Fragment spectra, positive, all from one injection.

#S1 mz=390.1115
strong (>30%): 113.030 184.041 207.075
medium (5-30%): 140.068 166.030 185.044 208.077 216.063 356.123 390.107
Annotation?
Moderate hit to cefprozil, CC=CC1=C(C(=O)O)N2C(=O)C(NC(=O)C(N)c3ccc(O)cc3)C2SC1; C18H19N3O5S as [M+H]+. The formula is firmer than the structure. Retention 2.6 min.
Peak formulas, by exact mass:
- 140.068 C7H10NO2+
- 166.030 C8H8NOS+
- 184.041 C8H10NO2S+
- 207.075 C10H11N2O3+ loss of C8H9NO2S
- 356.123 C18H18N3O5+ loss of H2S
- 390.107 C18H20N3O5S+ (precursor)

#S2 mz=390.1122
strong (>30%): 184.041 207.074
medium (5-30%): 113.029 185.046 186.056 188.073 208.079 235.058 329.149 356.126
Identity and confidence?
[M+H]+ of C18H19N3O5S: cefprozil, CC=CC1=C(C(=O)O)N2C(=O)C(NC(=O)C(N)c3ccc(O)cc3)C2SC1, or an isomer much like it. Retention 2.7 min.
Peak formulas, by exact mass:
- 184.041 C8H10NO2S+
- 188.073 C8H14NO2S+
- 207.074 C10H11N2O3+ loss of C8H9NO2S
- 356.126 C18H18N3O5+ loss of H2S
Structure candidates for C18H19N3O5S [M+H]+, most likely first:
- cefprozil, CC=CC1=C(C(=O)O)N2C(=O)C(NC(=O)C(N)c3ccc(O)cc3)C2SC1 (93%)
- CCC1OC(=O)C2=C1CSC(C1NC(=O)C(c3ccc(O)cc3)NC1=O)N2 (5%)
- something else (2%)

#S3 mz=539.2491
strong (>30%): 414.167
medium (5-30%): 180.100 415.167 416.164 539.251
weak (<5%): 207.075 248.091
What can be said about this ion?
No annotation. Retention 2.8 min.

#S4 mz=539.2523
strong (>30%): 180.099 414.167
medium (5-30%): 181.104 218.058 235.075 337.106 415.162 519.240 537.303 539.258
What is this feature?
C26H32FN8O4+ fits the precursor and fragments; [M+H]+ of C26H31FN8O4. Structure not assigned. Retention 2.9 min.
Peak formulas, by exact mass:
- 519.240 C26H31N8O4+ loss of HF

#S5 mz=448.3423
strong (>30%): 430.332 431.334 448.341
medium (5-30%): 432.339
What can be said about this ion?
Ion formula C27H46NO4+; adduct and structure open. Retention 3.0 min.
Peak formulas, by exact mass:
- 430.332 C27H44NO3+ loss of H2O
- 448.341 C27H46NO4+ (precursor)

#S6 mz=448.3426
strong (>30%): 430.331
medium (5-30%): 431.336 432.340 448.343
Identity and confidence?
Ion formula C27H46NO4+; adduct and structure open. Likely class: Steroids and steroid derivatives. Retention 3.0 min.
Peak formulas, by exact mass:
- 430.331 C27H44NO3+ loss of H2O
- 448.343 C27H46NO4+ (precursor)

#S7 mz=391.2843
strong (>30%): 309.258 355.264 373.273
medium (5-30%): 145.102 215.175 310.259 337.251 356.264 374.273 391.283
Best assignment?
Level 2: 12-Ketolithocholic acid | C24H38O4 | [M+H]+ | CC(CCC(=O)O)C1CCC2C3CCC4CC(O)CCC4(C)C3CC(=O)C12C. Retention 3.9 min.
Peak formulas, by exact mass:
- 145.102 C11H13+
- 309.258 C23H33+ loss of CH6O4
- 337.251 C24H33O+ loss of 3 H2O
- 355.264 C24H35O2+ loss of 2 H2O
- 373.273 C24H37O3+ loss of H2O
- 391.283 C24H39O4+ (precursor)

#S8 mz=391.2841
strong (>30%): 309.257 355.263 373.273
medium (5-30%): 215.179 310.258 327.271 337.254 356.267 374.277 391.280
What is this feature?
Level 2: 12-Ketolithocholic acid | C24H38O4 | [M+H]+ | CC(CCC(=O)O)C1CCC2C3CCC4CC(O)CCC4(C)C3CC(=O)C12C. Retention 3.9 min.
Peak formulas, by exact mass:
- 215.179 C16H23+ loss of C8H16O4
- 309.257 C23H33+ loss of CH6O4
- 337.254 C24H33O+ loss of 3 H2O
- 355.263 C24H35O2+ loss of 2 H2O
- 373.273 C24H37O3+ loss of H2O
- 391.280 C24H39O4+ (precursor)

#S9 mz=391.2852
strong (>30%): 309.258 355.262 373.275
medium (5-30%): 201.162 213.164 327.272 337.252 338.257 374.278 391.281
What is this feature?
[M+H]+ of C24H38O4. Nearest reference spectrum 12-Ketolithocholic acid, C1C(=O)C2(C)C(C(C)CCC(=O)O)CCC2C2CCC3CC(O)CCC3(C)C12; the fit is partial, so an isomer is as likely. Retention 4.0 min.
Peak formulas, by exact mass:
- 201.162 C15H21+ loss of C9H18O4
- 213.164 C16H21+ loss of C8H18O4
- 309.258 C23H33+ loss of CH6O4
- 337.252 C24H33O+ loss of 3 H2O
- 355.262 C24H35O2+ loss of 2 H2O
- 373.275 C24H37O3+ loss of H2O
- 391.281 C24H39O4+ (precursor)

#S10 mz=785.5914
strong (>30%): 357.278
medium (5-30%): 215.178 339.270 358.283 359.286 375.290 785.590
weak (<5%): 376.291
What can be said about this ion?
Ion formula C48H81O8+; adduct and structure open. Likely class: Steroids and steroid derivatives. Retention 4.1 min.
Peak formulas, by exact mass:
- 215.178 C16H23+
- 339.270 C24H35O+
- 357.278 C24H37O2+
- 375.290 C24H39O3+
- 785.590 C48H81O8+ (precursor)
Structure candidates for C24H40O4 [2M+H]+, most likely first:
- ChenoDeoxyCholic acid, CC(CCC(=O)O)C1CCC2C3C(O)CC4CC(O)CCC4(C)C3CCC12C (30%)
- Hyodeoxycholic acid, CC(CCC(=O)O)C1CCC2C3CC(O)C4CC(O)CCC4(C)C3CCC12C (6%)
- something else (64%)

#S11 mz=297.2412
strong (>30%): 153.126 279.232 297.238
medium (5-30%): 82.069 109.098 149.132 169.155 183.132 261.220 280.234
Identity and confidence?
Ion formula C18H33O3+; adduct and structure open. Retention 4.8 min.
Peak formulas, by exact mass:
- 149.132 C11H17+ loss of C7H16O3
- 153.126 C10H17O+ loss of C8H16O2
- 261.220 C18H29O+ loss of 2 H2O
- 279.232 C18H31O2+ loss of H2O
- 297.238 C18H33O3+ (precursor)

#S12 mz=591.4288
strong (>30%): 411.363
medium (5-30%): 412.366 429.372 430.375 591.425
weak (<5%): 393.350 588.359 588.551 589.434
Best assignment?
Likely formula C35H58O7 ([M+H]+, ion C35H59O7+). Retention 5.2 min.
Peak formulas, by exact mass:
- 411.363 C29H47O+ loss of C6H12O6
- 429.372 C29H49O2+ loss of C6H10O5
- 591.425 C35H59O7+ (precursor)
Structure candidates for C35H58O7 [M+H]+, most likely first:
- CCC(CCC(C)C1CCC2C3C(=O)C=C4CC(OC5OC(CO)C(O)C(O)C5O)CCC4(C)C3CCC12C)C(C)C (47%)
- something else (53%)

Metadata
Organism or sample type: Homo sapiens
Mass spectrometer: maXis
Sample: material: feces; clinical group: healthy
Data set: DrugMetabolism
Tags: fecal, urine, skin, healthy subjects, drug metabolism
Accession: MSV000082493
